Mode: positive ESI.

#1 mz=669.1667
strong (>30%): 85.029 [C4H5O2+] 97.029 [C5H5O2+] 109.029 [C6H5O2+] 127.039 [C6H7O3+] 187.060 [C8H11O5+] 205.071 [C8H13O6+] 303.050 [C15H11O7+]
medium (5-30%): 99.045 [C5H7O2+] 145.049 [C6H9O4+] 169.050 [C8H9O4+]
weak (<5%): 81.034
Annotation?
Ion formula C29H33O18+; adduct and structure open. Estimated probability 1.00. Observed at 4.5 min.

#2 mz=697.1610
strong (>30%): 85.029 [C4H5O2+] 127.039 [C6H7O3+] 145.050 [C6H9O4+] 303.050 [C15H11O7+]
medium (5-30%): 69.034 [C4H5O+] 71.050 [C4H7O+] 97.029 [C5H5O2+] 99.045 [C5H7O2+] 129.055 [C6H9O3+] 231.050 [C9H11O7+] 249.061 [C9H13O8+]
weak (<5%): 105.019 111.044 [C6H7O2+] 147.065
Annotation?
Ion formula C30H33O19+; adduct and structure open. Class: Flavonoids. Estimated probability 1.00. Observed at 4.5 min.

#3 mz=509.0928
strong (>30%): 261.040 [C13H9O6+]
medium (5-30%): 85.029 [C4H5O2+] 105.019 [C3H5O4+] 109.029 [C6H5O2+] 127.039 [C6H7O3+] 145.050 [C6H9O4+] 159.029 [C6H7O5+]
weak (<5%): 69.034 81.034 97.029
What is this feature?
Ion formula C22H21O14+; adduct and structure open. Estimated probability 1.00. Observed at 4.5 min.

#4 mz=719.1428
strong (>30%): 324.025 [C15H9NaO7+•] 373.111 [C14H22NaO10+] 417.101 [C15H22NaO12+] 719.143 [C30H32NaO19+ precursor]
medium (5-30%): 85.029 [C4H5O2+] 127.000 [C3H4NaO4+] 253.032 [C9H10NaO7+] 271.042 [C9H12NaO8+] 313.090 [C12H18NaO8+] 325.033 331.100 [C12H20NaO9+] 615.133 633.143 [C27H30NaO16+ (C3H2O3 lost)] 675.152 [C29H32NaO17+ (CO2 lost)]
Best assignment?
Likely formula C30H32O19 ([M+Na]+, ion C30H32NaO19+). Class: Flavonoids. Estimated probability 0.99. Observed at 4.5 min.
Structure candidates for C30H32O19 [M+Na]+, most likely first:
  Quercetin 3-(6''-malonylneohesperidoside), CC1OC(OC2C(Oc3c(-c4ccc(O)c(O)c4)oc4cc(O)cc(O)c4c3=O)OC(COC(=O)CC(=O)O)C(O)C2O)C(O)C(O)C1O, p=49%
  CC1OC(OCC2OC(Oc3c(-c4ccc(O)c(O)c4)oc4cc(O)cc(O)c4c3=O)C(O)C(OC(=O)CC(=O)O)C2O)C(O)C(O)C1O, p=19%
  other, p=32%

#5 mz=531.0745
strong (>30%): 487.085 [C21H20NaO12+ (CO2 lost)] 531.075 [C22H20NaO14+ precursor]
medium (5-30%): 282.013 283.021 [C13H8NaO6+] 445.076 [C19H18NaO11+ (C3H2O3 lost)]
weak (<5%): 87.880 114.076 176.952 227.052 [C8H12NaO6+] 271.043 303.051 [C15H11O7+] 305.823 469.077 471.572
What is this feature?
Likely formula C22H20O14 ([M+Na]+, ion C22H20NaO14+). Class: Benzopyrans. Estimated probability 0.98. Observed at 4.6 min.

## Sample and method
Sample origin: Hypericum perforatum
Instrument: Orbitrap Fusion
Material: flower
Setting: botanical garden, adult live plants
Study: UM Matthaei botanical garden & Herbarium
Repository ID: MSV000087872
